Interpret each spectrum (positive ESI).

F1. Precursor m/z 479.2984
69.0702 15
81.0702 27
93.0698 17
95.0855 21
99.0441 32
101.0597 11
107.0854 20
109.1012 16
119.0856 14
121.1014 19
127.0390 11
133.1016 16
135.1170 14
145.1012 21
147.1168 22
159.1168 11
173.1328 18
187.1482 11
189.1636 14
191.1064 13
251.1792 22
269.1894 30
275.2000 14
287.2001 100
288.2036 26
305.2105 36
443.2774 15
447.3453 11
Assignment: Likely formula C27H42O7 ([M+H]+, ion C27H43O7+). Confidence 0.96. Retention time: 4.5 min.
Assigned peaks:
- m/z 69.0702 C5H9+
- m/z 81.0702 C6H9+
- m/z 93.0698 C7H9+
- m/z 95.0855 C7H11+
- m/z 99.0441 C5H7O2+
- m/z 101.0597 C5H9O2+
- m/z 107.0854 C8H11+
- m/z 109.1012 C8H13+
- m/z 119.0856 C9H11+
- m/z 127.0390 C6H7O3+
- m/z 135.1170 C10H15+
- m/z 145.1012 C11H13+
- m/z 147.1168 C11H15+
- m/z 159.1168 C12H15+
- m/z 173.1328 C13H17+
- m/z 187.1482 C14H19+
- m/z 189.1636 C14H21+
- m/z 191.1064 C12H15O2+
- m/z 251.1792 C19H23+
- m/z 269.1894 C19H25O+
- m/z 275.2000 C18H27O2+
- m/z 287.2001 C19H27O2+
- m/z 305.2105 C19H29O3+
- m/z 443.2774 C27H39O5+ loss of 2 H2O

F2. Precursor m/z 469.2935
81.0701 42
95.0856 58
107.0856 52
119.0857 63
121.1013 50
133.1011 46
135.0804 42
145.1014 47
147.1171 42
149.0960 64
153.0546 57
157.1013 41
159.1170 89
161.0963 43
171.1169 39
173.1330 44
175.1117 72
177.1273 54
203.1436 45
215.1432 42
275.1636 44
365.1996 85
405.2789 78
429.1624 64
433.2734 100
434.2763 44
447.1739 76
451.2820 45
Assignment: Ion formula C29H41O5+; adduct and structure open. Confidence 1.00. Retention time: 4.5 min.
Assigned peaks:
- m/z 81.0701 C6H9+
- m/z 95.0856 C7H11+
- m/z 107.0856 C8H11+
- m/z 119.0857 C9H11+
- m/z 135.0804 C9H11O+
- m/z 145.1014 C11H13+
- m/z 147.1171 C11H15+
- m/z 149.0960 C10H13O+
- m/z 153.0546 C8H9O3+
- m/z 157.1013 C12H13+
- m/z 159.1170 C12H15+
- m/z 161.0963 C11H13O+
- m/z 171.1169 C13H15+
- m/z 173.1330 C13H17+
- m/z 175.1117 C12H15O+
- m/z 177.1273 C12H17O+
- m/z 203.1436 C14H19O+
- m/z 215.1432 C15H19O+
- m/z 275.1636 C17H23O3+
- m/z 405.2789 C28H37O2+ loss of CH2O2 + H2O
- m/z 433.2734 C29H37O3+ loss of 2 H2O
- m/z 451.2820 C29H39O4+ loss of H2O

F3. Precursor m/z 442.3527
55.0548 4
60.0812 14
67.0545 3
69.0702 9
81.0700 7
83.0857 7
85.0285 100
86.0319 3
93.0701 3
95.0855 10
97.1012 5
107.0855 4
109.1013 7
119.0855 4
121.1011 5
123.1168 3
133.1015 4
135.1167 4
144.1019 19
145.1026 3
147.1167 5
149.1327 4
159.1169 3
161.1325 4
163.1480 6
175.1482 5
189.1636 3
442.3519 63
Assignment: Fragments are those of a acylcarnitine. Mass fits CAR 18:1;O, C25H47NO5, as [M+H]+. Retention time: 4.6 min.
Assigned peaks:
- m/z 60.0812 C3H10N+
- m/z 69.0702 C5H9+
- m/z 81.0700 C6H9+
- m/z 83.0857 C6H11+
- m/z 85.0285 C4H5O2+
- m/z 95.0855 C7H11+
- m/z 97.1012 C7H13+
- m/z 107.0855 C8H11+
- m/z 109.1013 C8H13+
- m/z 144.1019 C7H14NO2+
- m/z 147.1167 C11H15+
- m/z 163.1480 C12H19+
- m/z 175.1482 C13H19+
- m/z 442.3519 C25H48NO5+ (precursor)

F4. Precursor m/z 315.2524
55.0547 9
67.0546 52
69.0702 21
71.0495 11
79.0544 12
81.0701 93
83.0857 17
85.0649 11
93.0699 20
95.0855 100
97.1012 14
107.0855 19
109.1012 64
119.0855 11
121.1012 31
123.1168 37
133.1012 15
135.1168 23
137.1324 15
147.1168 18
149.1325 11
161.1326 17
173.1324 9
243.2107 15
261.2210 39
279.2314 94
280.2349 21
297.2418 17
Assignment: Likely formula C18H34O4 ([M+H]+, ion C18H35O4+). Confidence 0.80. Retention time: 4.7 min.
Candidates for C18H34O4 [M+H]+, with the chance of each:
- 18-hydroxy-(9,10)-epoxy-octadecanoate, O=C(O)CCCCCCCC1OC1CCCCCCCCO: 0.10
- not listed: 0.90
Assigned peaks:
- m/z 55.0547 C4H7+
- m/z 67.0546 C5H7+
- m/z 69.0702 C5H9+
- m/z 71.0495 C4H7O+
- m/z 79.0544 C6H7+
- m/z 81.0701 C6H9+
- m/z 83.0857 C6H11+
- m/z 85.0649 C5H9O+
- m/z 93.0699 C7H9+
- m/z 95.0855 C7H11+
- m/z 97.1012 C7H13+
- m/z 107.0855 C8H11+
- m/z 109.1012 C8H13+
- m/z 119.0855 C9H11+
- m/z 123.1168 C9H15+
- m/z 135.1168 C10H15+
- m/z 137.1324 C10H17+
- m/z 147.1168 C11H15+
- m/z 149.1325 C11H17+
- m/z 161.1326 C12H17+
- m/z 173.1324 C13H17+
- m/z 243.2107 C18H27+ loss of H8O4
- m/z 261.2210 C18H29O+ loss of 3 H2O
- m/z 279.2314 C18H31O2+ loss of 2 H2O
- m/z 297.2418 C18H33O3+ loss of H2O

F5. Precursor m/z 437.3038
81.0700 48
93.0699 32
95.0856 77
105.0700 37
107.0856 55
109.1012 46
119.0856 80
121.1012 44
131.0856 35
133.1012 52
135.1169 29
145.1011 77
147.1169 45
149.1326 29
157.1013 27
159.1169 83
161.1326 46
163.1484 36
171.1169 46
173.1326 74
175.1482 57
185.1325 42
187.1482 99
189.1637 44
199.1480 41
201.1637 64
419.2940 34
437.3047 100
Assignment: Level 3: related to the [M+H-H2O]+ ion of enoxolone, CC1(C(=O)O)CCC2(C)CCC3(C)C(=CC(=O)C4C5(C)CCC(O)C(C)(C)C5CCC43C)C2C1, with -CH4 (-16.0313 Da). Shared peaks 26, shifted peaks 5. That gives C29H41O3+. The scaffold is a hypothesis. Retention time: 4.7 min.
Assigned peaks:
- m/z 81.0700 C6H9+
- m/z 93.0699 C7H9+
- m/z 95.0856 C7H11+
- m/z 105.0700 C8H9+
- m/z 107.0856 C8H11+
- m/z 109.1012 C8H13+
- m/z 119.0856 C9H11+
- m/z 131.0856 C10H11+
- m/z 135.1169 C10H15+
- m/z 145.1011 C11H13+
- m/z 147.1169 C11H15+
- m/z 149.1326 C11H17+
- m/z 157.1013 C12H13+
- m/z 159.1169 C12H15+
- m/z 161.1326 C12H17+
- m/z 163.1484 C12H19+
- m/z 171.1169 C13H15+
- m/z 173.1326 C13H17+
- m/z 175.1482 C13H19+
- m/z 185.1325 C14H17+
- m/z 187.1482 C14H19+
- m/z 189.1637 C14H21+
- m/z 199.1480 C15H19+
- m/z 201.1637 C15H21+
- m/z 419.2940 C29H39O2+ loss of H2O
- m/z 437.3047 C29H41O3+ (precursor)

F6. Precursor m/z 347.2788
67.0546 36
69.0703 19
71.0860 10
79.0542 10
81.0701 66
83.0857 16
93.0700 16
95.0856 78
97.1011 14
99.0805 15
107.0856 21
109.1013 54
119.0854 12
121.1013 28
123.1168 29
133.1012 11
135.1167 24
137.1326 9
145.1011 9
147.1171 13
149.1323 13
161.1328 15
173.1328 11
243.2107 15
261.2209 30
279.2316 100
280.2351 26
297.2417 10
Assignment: Likely formula C19H38O5 ([M+H]+, ion C19H39O5+). Likely class: Fatty Acyls. Confidence 0.97. Retention time: 4.4 min.
Candidates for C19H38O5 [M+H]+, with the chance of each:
- methyl 9,10,18-trihydroxyoctadecanoate, COC(=O)CCCCCCCC(O)C(O)CCCCCCCCO: 0.04
- 9,18-dihydroxy-10-methoxyoctadecanoic acid, COC(CCCCCCCCO)C(O)CCCCCCCC(=O)O: 0.04
- 10,18-dihydroxy-9-methoxyoctadecanoic acid, COC(CCCCCCCC(=O)O)C(O)CCCCCCCCO: 0.04
- not listed: 0.88
Assigned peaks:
- m/z 67.0546 C5H7+
- m/z 69.0703 C5H9+
- m/z 71.0860 C5H11+
- m/z 79.0542 C6H7+
- m/z 81.0701 C6H9+
- m/z 83.0857 C6H11+
- m/z 93.0700 C7H9+
- m/z 95.0856 C7H11+
- m/z 97.1011 C7H13+
- m/z 99.0805 C6H11O+
- m/z 107.0856 C8H11+
- m/z 109.1013 C8H13+
- m/z 119.0854 C9H11+
- m/z 123.1168 C9H15+
- m/z 135.1167 C10H15+
- m/z 137.1326 C10H17+
- m/z 145.1011 C11H13+
- m/z 147.1171 C11H15+
- m/z 149.1323 C11H17+
- m/z 161.1328 C12H17+
- m/z 173.1328 C13H17+
- m/z 243.2107 C18H27+
- m/z 261.2209 C18H29O+ loss of CH10O4
- m/z 279.2316 C18H31O2+ loss of CH8O3
- m/z 297.2417 C18H33O3+ loss of CH6O2

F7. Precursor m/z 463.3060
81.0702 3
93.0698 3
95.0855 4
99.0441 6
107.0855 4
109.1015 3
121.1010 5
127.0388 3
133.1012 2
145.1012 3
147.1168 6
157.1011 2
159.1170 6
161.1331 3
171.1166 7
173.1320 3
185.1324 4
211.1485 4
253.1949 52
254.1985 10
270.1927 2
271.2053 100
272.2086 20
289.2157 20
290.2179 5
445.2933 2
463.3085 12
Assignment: Likely formula C27H42O6 ([M+H]+, ion C27H43O6+). Confidence 0.97. Retention time: 4.4 min.
Assigned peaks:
- m/z 99.0441 C5H7O2+
- m/z 147.1168 C11H15+
- m/z 159.1170 C12H15+
- m/z 171.1166 C13H15+
- m/z 185.1324 C14H17+
- m/z 211.1485 C16H19+
- m/z 253.1949 C19H25+
- m/z 271.2053 C19H27O+
- m/z 289.2157 C19H29O2+
- m/z 463.3085 C27H43O6+ (precursor)

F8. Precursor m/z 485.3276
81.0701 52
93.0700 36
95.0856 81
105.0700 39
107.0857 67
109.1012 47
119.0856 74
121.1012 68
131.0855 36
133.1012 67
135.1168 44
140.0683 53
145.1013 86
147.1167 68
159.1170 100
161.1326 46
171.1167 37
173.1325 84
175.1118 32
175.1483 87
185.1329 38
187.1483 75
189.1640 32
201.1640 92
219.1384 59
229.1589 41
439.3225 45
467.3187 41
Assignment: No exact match. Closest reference: Asiatic Acid, CC1CCC2(C(=O)O)CCC3(C)C(=CCC4C5(C)CC(O)C(O)C(C)(CO)C5CCC43C)C2C1C ([M+H-H2O]+ 471.3469), shifted by +13.9793 (+O -H2). (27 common, 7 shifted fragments) That gives C30H45O5+. Likely change: CH2 oxidized to a carbonyl. The scaffold is a hypothesis. Retention time: 4.5 min.
Assigned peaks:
- m/z 81.0701 C6H9+
- m/z 93.0700 C7H9+
- m/z 95.0856 C7H11+
- m/z 105.0700 C8H9+
- m/z 107.0857 C8H11+
- m/z 109.1012 C8H13+
- m/z 119.0856 C9H11+
- m/z 131.0855 C10H11+
- m/z 135.1168 C10H15+
- m/z 145.1013 C11H13+
- m/z 147.1167 C11H15+
- m/z 159.1170 C12H15+
- m/z 161.1326 C12H17+
- m/z 171.1167 C13H15+
- m/z 173.1325 C13H17+
- m/z 175.1118 C12H15O+
- m/z 175.1483 C13H19+
- m/z 187.1483 C14H19+
- m/z 189.1640 C14H21+
- m/z 201.1640 C15H21+
- m/z 219.1384 C14H19O2+
- m/z 229.1589 C16H21O+
- m/z 439.3225 C29H43O3+ loss of CH2O2

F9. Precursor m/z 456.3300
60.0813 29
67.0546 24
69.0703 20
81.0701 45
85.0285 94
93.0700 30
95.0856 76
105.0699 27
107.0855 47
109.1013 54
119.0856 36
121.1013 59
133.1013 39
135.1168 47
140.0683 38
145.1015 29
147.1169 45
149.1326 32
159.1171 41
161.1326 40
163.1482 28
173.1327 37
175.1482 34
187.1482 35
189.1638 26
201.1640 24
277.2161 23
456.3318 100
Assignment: Fragments are those of a acylcarnitine. Mass fits CAR 18:2;O2, C25H45NO6, as [M+H]+. Retention time: 4.5 min.
Assigned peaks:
- m/z 60.0813 C3H10N+
- m/z 67.0546 C5H7+
- m/z 69.0703 C5H9+
- m/z 81.0701 C6H9+
- m/z 85.0285 C4H5O2+
- m/z 93.0700 C7H9+
- m/z 95.0856 C7H11+
- m/z 105.0699 C8H9+
- m/z 107.0855 C8H11+
- m/z 109.1013 C8H13+
- m/z 119.0856 C9H11+
- m/z 135.1168 C10H15+
- m/z 145.1015 C11H13+
- m/z 147.1169 C11H15+
- m/z 149.1326 C11H17+
- m/z 159.1171 C12H15+
- m/z 161.1326 C12H17+
- m/z 163.1482 C12H19+
- m/z 173.1327 C13H17+
- m/z 175.1482 C13H19+
- m/z 187.1482 C14H19+
- m/z 189.1638 C14H21+
- m/z 201.1640 C15H21+
- m/z 277.2161 C18H29O2+
- m/z 456.3318 C25H46NO6+ (precursor)

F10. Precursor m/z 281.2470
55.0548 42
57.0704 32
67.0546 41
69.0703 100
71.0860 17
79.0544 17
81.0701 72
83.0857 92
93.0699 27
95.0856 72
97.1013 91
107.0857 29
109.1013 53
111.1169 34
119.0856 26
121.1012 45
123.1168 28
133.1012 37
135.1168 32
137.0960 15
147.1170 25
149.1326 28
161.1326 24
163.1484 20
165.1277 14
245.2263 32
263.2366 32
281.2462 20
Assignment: Ion formula C18H33O2+; adduct and structure open. Likely class: Fatty Acyls. Confidence 1.00. Retention time: 4.5 min.
Assigned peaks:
- m/z 55.0548 C4H7+
- m/z 57.0704 C4H9+
- m/z 67.0546 C5H7+
- m/z 69.0703 C5H9+
- m/z 71.0860 C5H11+
- m/z 79.0544 C6H7+
- m/z 81.0701 C6H9+
- m/z 83.0857 C6H11+
- m/z 93.0699 C7H9+
- m/z 95.0856 C7H11+
- m/z 97.1013 C7H13+
- m/z 107.0857 C8H11+
- m/z 109.1013 C8H13+
- m/z 111.1169 C8H15+
- m/z 119.0856 C9H11+
- m/z 123.1168 C9H15+
- m/z 135.1168 C10H15+
- m/z 137.0960 C9H13O+
- m/z 147.1170 C11H15+
- m/z 149.1326 C11H17+
- m/z 163.1484 C12H19+
- m/z 165.1277 C11H17O+
- m/z 245.2263 C18H29+ loss of 2 H2O
- m/z 263.2366 C18H31O+ loss of H2O
- m/z 281.2462 C18H33O2+ (precursor)

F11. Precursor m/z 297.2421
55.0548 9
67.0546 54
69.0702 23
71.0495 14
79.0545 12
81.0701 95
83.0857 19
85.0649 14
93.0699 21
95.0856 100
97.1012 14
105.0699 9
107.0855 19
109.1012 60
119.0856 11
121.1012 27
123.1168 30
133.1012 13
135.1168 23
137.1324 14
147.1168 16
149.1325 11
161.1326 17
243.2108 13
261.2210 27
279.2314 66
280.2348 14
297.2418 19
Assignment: Ion formula C18H33O3+; adduct and structure open. Confidence 1.00. Retention time: 4.6 min.
Assigned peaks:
- m/z 55.0548 C4H7+
- m/z 67.0546 C5H7+
- m/z 69.0702 C5H9+
- m/z 71.0495 C4H7O+
- m/z 79.0545 C6H7+
- m/z 81.0701 C6H9+
- m/z 83.0857 C6H11+
- m/z 85.0649 C5H9O+
- m/z 93.0699 C7H9+
- m/z 95.0856 C7H11+
- m/z 97.1012 C7H13+
- m/z 105.0699 C8H9+
- m/z 107.0855 C8H11+
- m/z 109.1012 C8H13+
- m/z 119.0856 C9H11+
- m/z 123.1168 C9H15+
- m/z 135.1168 C10H15+
- m/z 137.1324 C10H17+
- m/z 147.1168 C11H15+
- m/z 149.1325 C11H17+
- m/z 161.1326 C12H17+
- m/z 243.2108 C18H27+ loss of 3 H2O
- m/z 261.2210 C18H29O+ loss of 2 H2O
- m/z 279.2314 C18H31O2+ loss of H2O
- m/z 297.2418 C18H33O3+ (precursor)

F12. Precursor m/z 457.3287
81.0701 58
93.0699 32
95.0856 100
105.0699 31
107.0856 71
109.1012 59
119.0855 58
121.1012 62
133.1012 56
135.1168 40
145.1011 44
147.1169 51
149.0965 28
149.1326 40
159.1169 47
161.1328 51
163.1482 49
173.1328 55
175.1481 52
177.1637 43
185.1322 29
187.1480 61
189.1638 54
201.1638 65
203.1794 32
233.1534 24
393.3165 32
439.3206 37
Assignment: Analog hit: Asiatic Acid | CC1CCC2(C(=O)O)CCC3(C)C(=CCC4C5(C)CC(O)C(O)C(C)(CO)C5CCC43C)C2C1C | [M+H-H2O]+ | delta -14.0157 | -CH2. (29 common, 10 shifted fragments) Ion formula C29H45O4+. The formula is firmer than the structure. Retention time: 4.4 min.
Assigned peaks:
- m/z 81.0701 C6H9+
- m/z 93.0699 C7H9+
- m/z 95.0856 C7H11+
- m/z 105.0699 C8H9+
- m/z 107.0856 C8H11+
- m/z 109.1012 C8H13+
- m/z 119.0855 C9H11+
- m/z 135.1168 C10H15+
- m/z 145.1011 C11H13+
- m/z 147.1169 C11H15+
- m/z 149.1326 C11H17+
- m/z 159.1169 C12H15+
- m/z 161.1328 C12H17+
- m/z 163.1482 C12H19+
- m/z 173.1328 C13H17+
- m/z 175.1481 C13H19+
- m/z 177.1637 C13H21+
- m/z 185.1322 C14H17+
- m/z 187.1480 C14H19+
- m/z 189.1638 C14H21+
- m/z 201.1638 C15H21+
- m/z 203.1794 C15H23+
- m/z 233.1534 C15H21O2+
- m/z 393.3165 C28H41O+ loss of CH2O2 + H2O
- m/z 439.3206 C29H43O3+ loss of H2O

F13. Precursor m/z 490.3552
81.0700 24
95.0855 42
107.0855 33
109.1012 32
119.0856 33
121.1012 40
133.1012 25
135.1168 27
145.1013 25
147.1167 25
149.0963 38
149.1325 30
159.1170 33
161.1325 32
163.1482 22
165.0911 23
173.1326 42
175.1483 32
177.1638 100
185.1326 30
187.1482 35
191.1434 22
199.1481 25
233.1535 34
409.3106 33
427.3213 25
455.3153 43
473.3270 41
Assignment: Likely formula C29H44O5 ([M+NH4]+, ion C29H48NO5+). Confidence 0.92. Retention time: 4.6 min.
Assigned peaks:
- m/z 81.0700 C6H9+
- m/z 95.0855 C7H11+
- m/z 107.0855 C8H11+
- m/z 109.1012 C8H13+
- m/z 119.0856 C9H11+
- m/z 135.1168 C10H15+
- m/z 145.1013 C11H13+
- m/z 147.1167 C11H15+
- m/z 149.0963 C10H13O+
- m/z 149.1325 C11H17+
- m/z 159.1170 C12H15+
- m/z 161.1325 C12H17+
- m/z 163.1482 C12H19+
- m/z 165.0911 C10H13O2+
- m/z 173.1326 C13H17+
- m/z 175.1483 C13H19+
- m/z 177.1638 C13H21+
- m/z 185.1326 C14H17+
- m/z 187.1482 C14H19+
- m/z 191.1434 C13H19O+
- m/z 199.1481 C15H19+
- m/z 233.1535 C15H21O2+
- m/z 409.3106 C28H41O2+ loss of CH7NO3
- m/z 427.3213 C28H43O3+ loss of CH5NO2
- m/z 455.3153 C29H43O4+ loss of H2O + NH3
- m/z 473.3270 C29H45O5+ loss of NH3

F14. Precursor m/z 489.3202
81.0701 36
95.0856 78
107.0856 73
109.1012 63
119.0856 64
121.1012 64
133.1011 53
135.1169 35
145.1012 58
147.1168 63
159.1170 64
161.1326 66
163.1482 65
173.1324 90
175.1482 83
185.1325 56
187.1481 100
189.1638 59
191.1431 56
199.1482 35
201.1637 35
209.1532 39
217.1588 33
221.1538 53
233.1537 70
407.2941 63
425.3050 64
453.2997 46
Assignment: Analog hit: ilexgeninA | CC1CCC2(C(=O)O)CCC3(C)C(=CCC4C5(C)CCC(O)C(C)(C(=O)O)C5CCC43C)C2C1(C)O | [M+H]+ | delta -14.0157 | -CH2. (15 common, 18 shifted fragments) So [M+H]+ of C29H44O6. The link is tentative. Retention time: 4.5 min.
Assigned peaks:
- m/z 81.0701 C6H9+
- m/z 95.0856 C7H11+
- m/z 107.0856 C8H11+
- m/z 109.1012 C8H13+
- m/z 119.0856 C9H11+
- m/z 135.1169 C10H15+
- m/z 145.1012 C11H13+
- m/z 147.1168 C11H15+
- m/z 159.1170 C12H15+
- m/z 161.1326 C12H17+
- m/z 163.1482 C12H19+
- m/z 173.1324 C13H17+
- m/z 175.1482 C13H19+
- m/z 185.1325 C14H17+
- m/z 187.1481 C14H19+
- m/z 189.1638 C14H21+
- m/z 199.1482 C15H19+
- m/z 201.1637 C15H21+
- m/z 221.1538 C14H21O2+
- m/z 233.1537 C15H21O2+
- m/z 407.2941 C28H39O2+ loss of CH6O4
- m/z 425.3050 C28H41O3+ loss of CH2O2 + H2O
- m/z 453.2997 C29H41O4+ loss of 2 H2O

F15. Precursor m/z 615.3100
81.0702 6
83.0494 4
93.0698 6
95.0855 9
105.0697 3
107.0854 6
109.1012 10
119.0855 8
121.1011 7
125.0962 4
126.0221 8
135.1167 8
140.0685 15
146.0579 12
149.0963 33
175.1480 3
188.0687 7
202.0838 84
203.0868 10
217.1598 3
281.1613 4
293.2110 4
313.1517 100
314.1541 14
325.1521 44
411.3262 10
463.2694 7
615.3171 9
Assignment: Likely formula C33H44N4O6 ([M+Na]+, ion C33H44N4NaO6+). Confidence 0.91. Retention time: 4.5 min.
Candidates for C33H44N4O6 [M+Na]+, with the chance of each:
- Urobilinogen, CCC1=C(C)C(Cc2[nH]c(Cc3[nH]c(CC4NC(=O)C(C)=C4CC)c(C)c3CCC(=O)O)c(CCC(=O)O)c2C)NC1=O: 0.50
- CCC1=C(C)C(Cc2[nH]c(Cc3[nH]c(CC4NC(=O)C(CC)=C4C)c(C)c3CCC(=O)O)c(CCC(=O)O)c2C)NC1=O: 0.08
- not listed: 0.42
Assigned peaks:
- m/z 81.0702 C6H9+
- m/z 93.0698 C7H9+
- m/z 95.0855 C7H11+
- m/z 107.0854 C8H11+
- m/z 109.1012 C8H13+
- m/z 119.0855 C9H11+
- m/z 135.1167 C10H15+
- m/z 140.0685 C5H11NNaO2+
- m/z 146.0579 C7H9NNaO+
- m/z 149.0963 C10H13O+
- m/z 188.0687 C9H11NNaO2+
- m/z 202.0838 C10H13NNaO2+
- m/z 615.3171 C33H44N4NaO6+ (precursor)

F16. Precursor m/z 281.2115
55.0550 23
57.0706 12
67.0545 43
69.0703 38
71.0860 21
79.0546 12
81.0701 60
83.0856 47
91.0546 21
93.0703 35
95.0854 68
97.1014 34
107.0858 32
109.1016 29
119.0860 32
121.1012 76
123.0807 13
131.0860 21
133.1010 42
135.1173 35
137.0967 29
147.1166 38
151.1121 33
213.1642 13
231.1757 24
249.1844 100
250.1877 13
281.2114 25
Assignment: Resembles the [M+H]+ spectrum of FA 18:3;O (m/z 295.2268); the precursor differs by -CH2. (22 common, 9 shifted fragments) Ion C17H29O3+, neutral C17H28O3. Treat the relationship as a lead only. Retention time: 4.6 min.
Assigned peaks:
- m/z 55.0550 C4H7+
- m/z 57.0706 C4H9+
- m/z 67.0545 C5H7+
- m/z 69.0703 C5H9+
- m/z 71.0860 C5H11+
- m/z 79.0546 C6H7+
- m/z 81.0701 C6H9+
- m/z 83.0856 C6H11+
- m/z 91.0546 C7H7+
- m/z 93.0703 C7H9+
- m/z 95.0854 C7H11+
- m/z 97.1014 C7H13+
- m/z 107.0858 C8H11+
- m/z 109.1016 C8H13+
- m/z 119.0860 C9H11+
- m/z 123.0807 C8H11O+
- m/z 131.0860 C10H11+
- m/z 135.1173 C10H15+
- m/z 137.0967 C9H13O+
- m/z 147.1166 C11H15+
- m/z 151.1121 C10H15O+
- m/z 281.2114 C17H29O3+ (precursor)

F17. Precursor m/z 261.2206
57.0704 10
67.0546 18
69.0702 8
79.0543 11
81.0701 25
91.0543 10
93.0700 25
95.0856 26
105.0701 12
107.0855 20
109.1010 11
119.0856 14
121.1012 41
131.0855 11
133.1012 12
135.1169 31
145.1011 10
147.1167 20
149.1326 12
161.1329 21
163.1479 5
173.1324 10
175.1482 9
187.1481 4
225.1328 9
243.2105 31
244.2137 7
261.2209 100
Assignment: Ion formula C18H29O+; adduct and structure open. Confidence 1.00. Co-elutes with F11, which gives this ion as a fragment: possibly formed in the source. Retention time: 4.7 min.
Assigned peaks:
- m/z 57.0704 C4H9+
- m/z 67.0546 C5H7+
- m/z 69.0702 C5H9+
- m/z 79.0543 C6H7+
- m/z 81.0701 C6H9+
- m/z 91.0543 C7H7+
- m/z 93.0700 C7H9+
- m/z 95.0856 C7H11+
- m/z 105.0701 C8H9+
- m/z 107.0855 C8H11+
- m/z 109.1010 C8H13+
- m/z 119.0856 C9H11+
- m/z 131.0855 C10H11+
- m/z 135.1169 C10H15+
- m/z 145.1011 C11H13+
- m/z 147.1167 C11H15+
- m/z 149.1326 C11H17+
- m/z 161.1329 C12H17+
- m/z 163.1479 C12H19+ loss of C6H10O
- m/z 173.1324 C13H17+ loss of C5H12O
- m/z 175.1482 C13H19+ loss of C5H10O
- m/z 187.1481 C14H19+ loss of C4H10O
- m/z 243.2105 C18H27+ loss of H2O
- m/z 261.2209 C18H29O+ (precursor)

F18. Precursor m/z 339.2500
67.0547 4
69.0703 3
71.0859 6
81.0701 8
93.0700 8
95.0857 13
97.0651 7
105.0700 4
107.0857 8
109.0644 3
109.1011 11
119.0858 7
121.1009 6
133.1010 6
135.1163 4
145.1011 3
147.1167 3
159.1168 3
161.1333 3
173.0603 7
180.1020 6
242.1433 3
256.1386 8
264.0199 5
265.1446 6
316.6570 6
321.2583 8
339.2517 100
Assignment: Likely formula C18H36O4 ([M+Na]+, ion C18H36NaO4+). Likely class: Fatty Acyls. Another ion of the same compound would help confirm this. Confidence 0.92. Retention time: 4.5 min.
Assigned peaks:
- m/z 67.0547 C5H7+
- m/z 69.0703 C5H9+
- m/z 71.0859 C5H11+
- m/z 81.0701 C6H9+
- m/z 93.0700 C7H9+
- m/z 95.0857 C7H11+
- m/z 97.0651 C6H9O+
- m/z 105.0700 C8H9+
- m/z 107.0857 C8H11+
- m/z 109.0644 C7H9O+
- m/z 109.1011 C8H13+
- m/z 119.0858 C9H11+
- m/z 135.1163 C10H15+
- m/z 145.1011 C11H13+
- m/z 147.1167 C11H15+
- m/z 159.1168 C12H15+
- m/z 161.1333 C12H17+
- m/z 339.2517 C18H36NaO4+ (precursor)

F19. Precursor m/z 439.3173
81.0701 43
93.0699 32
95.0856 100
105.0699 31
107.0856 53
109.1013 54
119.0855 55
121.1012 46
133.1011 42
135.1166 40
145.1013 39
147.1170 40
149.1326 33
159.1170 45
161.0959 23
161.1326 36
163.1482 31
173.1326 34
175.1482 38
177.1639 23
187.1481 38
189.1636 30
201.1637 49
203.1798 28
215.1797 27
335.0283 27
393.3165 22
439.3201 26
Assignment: Ion formula C29H43O3+; adduct and structure open. Confidence 1.00. Retention time: 4.4 min.
Assigned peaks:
- m/z 81.0701 C6H9+
- m/z 93.0699 C7H9+
- m/z 95.0856 C7H11+
- m/z 105.0699 C8H9+
- m/z 107.0856 C8H11+
- m/z 109.1013 C8H13+
- m/z 119.0855 C9H11+
- m/z 135.1166 C10H15+
- m/z 145.1013 C11H13+
- m/z 147.1170 C11H15+
- m/z 149.1326 C11H17+
- m/z 159.1170 C12H15+
- m/z 161.0959 C11H13O+
- m/z 161.1326 C12H17+
- m/z 163.1482 C12H19+
- m/z 173.1326 C13H17+
- m/z 175.1482 C13H19+
- m/z 177.1639 C13H21+
- m/z 187.1481 C14H19+
- m/z 189.1636 C14H21+
- m/z 201.1637 C15H21+
- m/z 203.1798 C15H23+
- m/z 215.1797 C16H23+
- m/z 393.3165 C28H41O+ loss of CH2O2
- m/z 439.3201 C29H43O3+ (precursor)

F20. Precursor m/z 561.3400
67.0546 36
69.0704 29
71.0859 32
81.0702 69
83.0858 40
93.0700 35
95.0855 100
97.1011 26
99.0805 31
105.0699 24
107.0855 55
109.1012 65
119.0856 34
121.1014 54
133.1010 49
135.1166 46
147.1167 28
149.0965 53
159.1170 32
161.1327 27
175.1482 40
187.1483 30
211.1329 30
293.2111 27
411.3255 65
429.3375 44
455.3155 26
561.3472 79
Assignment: C32H48O8, [M+H]+: CC(=O)OC1CC2C3(C)CCC(OC(=O)CC(=O)O)C(C)(C)C3CCC2(C)C2(C)CCC(C3(C)CCC(=O)O3)C12 or an isomer (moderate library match). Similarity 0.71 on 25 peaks. Retention time: 4.7 min.
Assigned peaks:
- m/z 67.0546 C5H7+
- m/z 69.0704 C5H9+
- m/z 81.0702 C6H9+
- m/z 83.0858 C6H11+
- m/z 93.0700 C7H9+
- m/z 95.0855 C7H11+
- m/z 105.0699 C8H9+
- m/z 107.0855 C8H11+
- m/z 109.1012 C8H13+
- m/z 119.0856 C9H11+
- m/z 135.1166 C10H15+
- m/z 147.1167 C11H15+
- m/z 159.1170 C12H15+
- m/z 161.1327 C12H17+
- m/z 175.1482 C13H19+
- m/z 187.1483 C14H19+
- m/z 561.3472 C32H49O8+ (precursor)

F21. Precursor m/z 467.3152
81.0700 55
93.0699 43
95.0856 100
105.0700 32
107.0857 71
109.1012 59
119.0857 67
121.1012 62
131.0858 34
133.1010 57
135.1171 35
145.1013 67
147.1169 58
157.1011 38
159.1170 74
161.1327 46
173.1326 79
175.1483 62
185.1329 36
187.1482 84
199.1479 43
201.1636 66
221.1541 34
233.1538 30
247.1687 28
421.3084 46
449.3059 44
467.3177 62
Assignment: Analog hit: enoxolone | CC1(C(=O)O)CCC2(C)CCC3(C)C(=CC(=O)C4C5(C)CCC(O)C(C)(C)C5CCC43C)C2C1 | [M+H-H2O]+ | delta +13.9793 | +O -H2. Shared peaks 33, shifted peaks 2. That gives C30H43O4+. Suggests CH2 oxidized to a carbonyl. The link is tentative. Retention time: 4.4 min.
Assigned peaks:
- m/z 81.0700 C6H9+
- m/z 93.0699 C7H9+
- m/z 95.0856 C7H11+
- m/z 105.0700 C8H9+
- m/z 107.0857 C8H11+
- m/z 109.1012 C8H13+
- m/z 119.0857 C9H11+
- m/z 131.0858 C10H11+
- m/z 135.1171 C10H15+
- m/z 145.1013 C11H13+
- m/z 147.1169 C11H15+
- m/z 157.1011 C12H13+
- m/z 159.1170 C12H15+
- m/z 161.1327 C12H17+
- m/z 173.1326 C13H17+
- m/z 175.1483 C13H19+
- m/z 185.1329 C14H17+
- m/z 187.1482 C14H19+
- m/z 199.1479 C15H19+
- m/z 201.1636 C15H21+
- m/z 421.3084 C29H41O2+ loss of CH2O2
- m/z 449.3059 C30H41O3+ loss of H2O
- m/z 467.3177 C30H43O4+ (precursor)

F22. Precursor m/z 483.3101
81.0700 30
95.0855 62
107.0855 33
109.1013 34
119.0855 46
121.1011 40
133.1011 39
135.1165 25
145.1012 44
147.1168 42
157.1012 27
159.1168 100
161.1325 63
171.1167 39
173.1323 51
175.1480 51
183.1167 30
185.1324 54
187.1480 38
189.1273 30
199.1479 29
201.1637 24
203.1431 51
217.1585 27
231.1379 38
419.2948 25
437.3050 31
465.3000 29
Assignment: Level 3: related to the [M+H-H2O]+ ion of Arjungenin, CC1(C)CCC2(C(=O)O)CCC3(C)C(=CCC4C5(C)CC(O)C(O)C(C)(CO)C5CCC43C)C2C1O, with -H4 (-4.0313 Da). (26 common, 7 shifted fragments) That gives C30H43O5+. The scaffold is a hypothesis. Retention time: 4.7 min.
Assigned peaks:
- m/z 95.0855 C7H11+
- m/z 109.1013 C8H13+
- m/z 119.0855 C9H11+
- m/z 135.1165 C10H15+
- m/z 145.1012 C11H13+
- m/z 147.1168 C11H15+
- m/z 157.1012 C12H13+
- m/z 159.1168 C12H15+
- m/z 161.1325 C12H17+
- m/z 171.1167 C13H15+
- m/z 173.1323 C13H17+
- m/z 175.1480 C13H19+
- m/z 183.1167 C14H15+
- m/z 185.1324 C14H17+
- m/z 187.1480 C14H19+
- m/z 189.1273 C13H17O+
- m/z 199.1479 C15H19+
- m/z 201.1637 C15H21+
- m/z 217.1585 C15H21O+
- m/z 231.1379 C15H19O2+
- m/z 437.3050 C29H41O3+ loss of CH2O2
- m/z 465.3000 C30H41O4+ loss of H2O

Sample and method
Organism or sample type: Mus musculus
Acquired on: Q Exactive
Preparation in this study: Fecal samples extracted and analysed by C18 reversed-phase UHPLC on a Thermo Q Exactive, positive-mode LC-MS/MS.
Strain: C57BL/6N
Method: C18 RP UHPLC, Q Exactive, positive mode
Latitude and longitude as deposited: 42.06 N, 87.67 W
Material: feces
Time: before sleep disruption
Treatment: control (no sleep disruption)
Medium: regular chow diet
Title: ONR MouseStudy
